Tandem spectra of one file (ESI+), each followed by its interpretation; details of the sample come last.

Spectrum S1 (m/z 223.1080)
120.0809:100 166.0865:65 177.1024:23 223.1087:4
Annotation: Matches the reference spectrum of Glycyl-L-phenylalanine. Formula C11H14N2O3, ion [M+H]+, structure O=C(CN)NC(Cc1ccccc1)C(=O)O. Eluted at 61 s.
Fragment ions: 223.1087 C11H15N2O3+ (precursor) | 177.1024 C10H13N2O+ loss of CH2O2 | 166.0865 C9H12NO2+ (*NC(Cc1ccccc1)C(=O)O) | 120.0809 C8H10N+ phenylalanine immonium

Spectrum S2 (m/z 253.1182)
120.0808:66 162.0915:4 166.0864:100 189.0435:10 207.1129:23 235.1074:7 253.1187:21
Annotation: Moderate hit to Ser-phe, NC(CO)C(=O)NC(Cc1ccccc1)C(=O)O; C12H16N2O4 as [M+H]+. The formula is firmer than the structure. Eluted at 53 s.
Fragment ions: 253.1187 C12H17N2O4+ (precursor) | 235.1074 C12H15N2O3+ loss of H2O | 207.1129 C11H15N2O2+ loss of CH2O2 | 166.0864 C9H12NO2+ loss of C3H5NO2 | 162.0915 C10H12NO+ loss of C2H5NO3 | 120.0808 C8H10N+ loss of C4H7NO4

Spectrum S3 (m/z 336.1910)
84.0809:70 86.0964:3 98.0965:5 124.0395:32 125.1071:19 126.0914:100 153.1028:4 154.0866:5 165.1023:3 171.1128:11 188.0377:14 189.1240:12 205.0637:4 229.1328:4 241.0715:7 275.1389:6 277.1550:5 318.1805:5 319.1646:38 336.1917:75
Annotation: Ion C17H26N3O4+, likely [M+H]+ of C17H25N3O4; structure open. Estimated probability 0.95. Eluted at 54 s.
Fragment ions: 336.1917 C17H26N3O4+ (precursor) | 319.1646 C17H23N2O4+ loss of NH3 | 318.1805 C17H24N3O3+ loss of H2O | 277.1550 C15H21N2O3+ loss of C2H5NO | 275.1389 C15H19N2O3+ loss of C2H7NO | 189.1240 C8H17N2O3+ loss of C9H9NO | 171.1128 C8H15N2O2+ loss of C9H11NO2 | 154.0866 C8H12NO2+ loss of C9H14N2O2 | 153.1028 C8H13N2O+ loss of C9H13NO3 | 126.0914 C7H12NO+ | 125.1071 C7H13N2+ | 124.0395 C6H6NO2+ | 98.0965 C6H12N+ | 84.0809 C5H10N+

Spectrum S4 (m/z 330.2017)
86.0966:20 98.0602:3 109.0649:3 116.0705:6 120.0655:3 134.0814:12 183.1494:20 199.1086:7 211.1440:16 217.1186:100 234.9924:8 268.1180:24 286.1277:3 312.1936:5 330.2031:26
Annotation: Ion C15H28N3O5+, likely [M+H]+ of C15H27N3O5; structure open. Likely class: Carboxylic acids and derivatives. Estimated probability 0.97. Eluted at 63 s.
Structure candidates for C15H27N3O5 [M+H]+, most likely first: Ile-Pro-Thr, CCC(C)C(N)C(=O)N1CCCC1C(=O)NC(C(=O)O)C(C)O (0.30) | Leu-Pro-Thr, CC(C)CC(N)C(=O)N1CCCC1C(=O)NC(C(=O)O)C(C)O (0.17) | none of these (0.53)
Fragment ions: 330.2031 C15H28N3O5+ (precursor) | 217.1186 C9H17N2O4+ loss of C6H11NO | 211.1440 C11H19N2O2+ loss of C4H9NO3 | 199.1086 C9H15N2O3+ loss of C6H13NO2 | 183.1494 C10H19N2O+ loss of C5H9NO4 | 134.0814 C5H12NO3+ loss of C10H16N2O2 | 116.0705 C5H10NO2+ | 86.0966 C5H12N+

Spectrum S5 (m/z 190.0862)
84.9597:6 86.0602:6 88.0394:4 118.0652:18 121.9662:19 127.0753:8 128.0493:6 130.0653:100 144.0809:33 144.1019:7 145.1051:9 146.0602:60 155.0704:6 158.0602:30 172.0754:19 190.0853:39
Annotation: Ion C11H12NO2+, likely [M+H]+ of C11H11NO2; structure open. Estimated probability 0.85. Eluted at 52 s.
Structure candidates for C11H11NO2 [M+H]+, most likely first: Indole-3-propionic acid, O=C(O)CCc1c[nH]c2ccccc12 (0.27) | 1-hydroxy-3-(1H-indol-3-yl)propan-2-one, O=C(CO)Cc1c[nH]c2ccccc12 (0.08) | 1-(5-hydroxy-1H-indol-3-yl)propan-2-one, CC(=O)Cc1c[nH]c2ccc(O)cc12 (0.04) | none of these (0.61)
Fragment ions: 190.0853 C11H12NO2+ (precursor) | 172.0754 C11H10NO+ loss of H2O | 158.0602 C10H8NO+ loss of CH4O | 146.0602 C9H8NO+ loss of C2H4O | 144.0809 C10H10N+ loss of CH2O2 | 130.0653 C9H8N+ loss of C2H4O2 | 128.0493 C9H6N+ loss of C2H6O2 | 118.0652 C8H8N+ loss of C3H4O2 | 86.0602 C4H8NO+ loss of C7H4O

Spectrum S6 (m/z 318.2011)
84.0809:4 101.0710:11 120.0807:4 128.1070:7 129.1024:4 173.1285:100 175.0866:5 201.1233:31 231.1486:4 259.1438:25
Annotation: Ion C14H28N3O5+, likely [M+H]+ of C14H27N3O5; structure open. Estimated probability 0.96. Eluted at 55 s.
Fragment ions: 201.1233 C9H17N2O3+ loss of C5H11NO2 | 173.1285 C8H17N2O2+ loss of C6H11NO3 | 129.1024 C6H13N2O+ loss of C8H15NO4 | 128.1070 C7H14NO+ loss of C7H14N2O4 | 101.0710 C4H9N2O+ | 84.0809 C5H10N+

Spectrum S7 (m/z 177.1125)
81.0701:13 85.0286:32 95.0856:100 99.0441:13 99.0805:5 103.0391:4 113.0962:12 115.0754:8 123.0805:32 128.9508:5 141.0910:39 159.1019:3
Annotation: Ion C8H17O4+, likely [M+H]+ of C8H16O4; structure open. Estimated probability 0.99. Eluted at 58 s.
Structure candidates for C8H16O4 [M+H]+, most likely first: 3,4-dihydroxy-6-methylheptanoic acid, CC(C)CC(O)C(O)CC(=O)O (0.06) | 2,3-Dihydropyrenophorolic acid, CC(O)CCC(O)CCC(=O)O (0.04) | none of these (0.90)
Fragment ions: 141.0910 C8H13O2+ loss of 2 H2O | 123.0805 C8H11O+ loss of 3 H2O | 115.0754 C6H11O2+ loss of C2H6O2 | 113.0962 C7H13O+ loss of CH2O2 + H2O | 99.0805 C6H11O+ loss of C2H6O3 | 99.0441 C5H7O2+ loss of C3H10O2 | 95.0856 C7H11+ loss of CH6O4 | 85.0286 C4H5O2+ loss of C4H12O2 | 81.0701 C6H9+ loss of C2H8O4

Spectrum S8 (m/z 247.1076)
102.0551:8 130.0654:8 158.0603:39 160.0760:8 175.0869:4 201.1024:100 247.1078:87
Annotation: Ion C13H15N2O3+, likely [M+H]+ of C13H14N2O3; structure open. Likely class: Carboxylic acids and derivatives. Estimated probability 0.86. Eluted at 63 s.
Fragment ions: 247.1078 C13H15N2O3+ (precursor) | 201.1024 C12H13N2O+ loss of CH2O2 | 175.0869 C10H11N2O+ loss of C3H4O2 | 160.0760 C10H10NO+ loss of C3H5NO2 | 158.0603 C10H8NO+ loss of C3H7NO2 | 130.0654 C9H8N+ loss of C4H7NO3 | 102.0551 C4H8NO2+ loss of C9H7NO

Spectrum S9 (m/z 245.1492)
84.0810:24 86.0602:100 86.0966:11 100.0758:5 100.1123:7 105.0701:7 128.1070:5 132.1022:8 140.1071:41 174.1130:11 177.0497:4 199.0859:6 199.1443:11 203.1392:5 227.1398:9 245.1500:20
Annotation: Ion C11H21N2O4+, likely [M+H]+ of C11H20N2O4; structure open. Estimated probability 0.95. Eluted at 50 s.
Structure candidates for C11H20N2O4 [M+H]+, most likely first: Hydroxyprolyl-Isoleucine, CCC(C)C(NC(=O)C1CC(O)CN1)C(=O)O (0.08) | hydroxyprolyl-l-leucine, CC(C)CC(NC(=O)C1CC(O)CN1)C(=O)O (0.07) | none of these (0.85)
Fragment ions: 245.1500 C11H21N2O4+ (precursor) | 227.1398 C11H19N2O3+ loss of H2O | 203.1392 C9H19N2O3+ loss of C2H2O | 199.1443 C10H19N2O2+ loss of CH2O2 | 174.1130 C8H16NO3+ loss of C3H5NO | 140.1071 C8H14NO+ loss of C3H7NO3 | 132.1022 C6H14NO2+ loss of C5H7NO2 | 128.1070 C7H14NO+ loss of C4H7NO3 | 105.0701 C8H9+ loss of C3H12N2O4 | 100.1123 C6H14N+ loss of C5H7NO4 | 100.0758 C5H10NO+ loss of C6H11NO3 | 86.0966 C5H12N+ loss of C6H9NO4 | 86.0602 C4H8NO+ loss of C7H13NO3 | 84.0810 C5H10N+ loss of C6H11NO4

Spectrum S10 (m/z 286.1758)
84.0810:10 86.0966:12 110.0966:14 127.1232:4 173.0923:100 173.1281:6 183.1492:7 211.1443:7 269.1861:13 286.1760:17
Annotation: Ion C13H24N3O4+, likely [M+H]+ of C13H23N3O4; structure open. Estimated probability 0.95. Eluted at 49 s.
Structure candidates for C13H23N3O4 [M+H]+, most likely first: Leu-Pro-Gly, CC(C)CC(N)C(=O)N1CCCC1C(=O)NCC(=O)O (0.30) | Ile-Pro-Gly, CCC(C)C(N)C(=O)N1CCCC1C(=O)NCC(=O)O (0.25) | none of these (0.45)
Fragment ions: 286.1760 C13H24N3O4+ (precursor) | 211.1443 C11H19N2O2+ loss of C2H5NO2 | 183.1492 C10H19N2O+ loss of C3H5NO3 | 173.1281 C8H17N2O2+ loss of C5H7NO2 | 173.0923 C7H13N2O3+ loss of C6H11NO | 110.0966 C7H12N+ loss of C6H12N2O4 | 86.0966 C5H12N+ | 84.0810 C5H10N+

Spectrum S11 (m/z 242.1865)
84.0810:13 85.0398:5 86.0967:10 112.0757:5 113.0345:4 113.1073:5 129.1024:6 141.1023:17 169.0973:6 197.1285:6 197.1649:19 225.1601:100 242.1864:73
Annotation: Ion C12H24N3O2+, likely [M+H]+ of C12H23N3O2; structure open. Estimated probability 0.74. Eluted at 51 s.
Structure candidates for C12H23N3O2 [M+H]+, most likely first: 3-(4-aminobutyl)-6-(2-methylpropyl)piperazine-2,5-dione, CC(C)CC1NC(=O)C(CCCCN)NC1=O (0.40) | 3-(4-aminobutyl)-6-[(2S)-butan-2-yl]piperazine-2,5-dione, CCC(C)C1NC(=O)C(CCCCN)NC1=O (in silico) (0.10) | none of these (0.50)
Fragment ions: 242.1864 C12H24N3O2+ (precursor) | 225.1601 C12H21N2O2+ loss of NH3 | 197.1649 C11H21N2O+ loss of CH3NO | 197.1285 C10H17N2O2+ loss of C2H7N | 169.0973 C8H13N2O2+ loss of C4H11N | 141.1023 C7H13N2O+ loss of C5H11NO | 129.1024 C6H13N2O+ loss of C6H11NO | 113.1073 C6H13N2+ loss of C6H11NO2 | 112.0757 C6H10NO+ loss of C6H14N2O | 86.0967 C5H12N+ loss of C7H12N2O2 | 85.0398 C3H5N2O+ loss of C9H19NO | 84.0810 C5H10N+ loss of C7H14N2O2

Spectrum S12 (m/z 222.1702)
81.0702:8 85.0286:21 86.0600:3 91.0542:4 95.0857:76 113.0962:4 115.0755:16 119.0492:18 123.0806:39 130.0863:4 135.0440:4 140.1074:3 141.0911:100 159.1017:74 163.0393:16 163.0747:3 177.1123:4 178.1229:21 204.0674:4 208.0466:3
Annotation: Ion C10H24NO4+, likely [M+NH4]+ of C10H20O4; structure open. Estimated probability 0.93. Eluted at 58 s.
Fragment ions: 159.1017 C8H15O3+ loss of C2H9NO | 141.0911 C8H13O2+ loss of C2H11NO2 | 123.0806 C8H11O+ loss of C2H13NO3 | 115.0755 C6H11O2+ loss of C4H13NO2 | 95.0857 C7H11+ loss of C3H13NO4 | 85.0286 C4H5O2+ loss of C6H19NO2 | 81.0702 C6H9+ loss of C4H15NO4

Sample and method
Species: Amycolatopsis
Instrument: Q-Exactive
Preparation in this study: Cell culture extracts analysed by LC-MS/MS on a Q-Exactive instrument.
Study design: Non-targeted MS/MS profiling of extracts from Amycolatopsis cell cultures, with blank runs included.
Method: Q-Exactive LC-MS/MS
Material: cell culture extract
Project: Amycolatopsis Extracts
Keywords: Amycolatopsis, LC-MS/MS, extracts
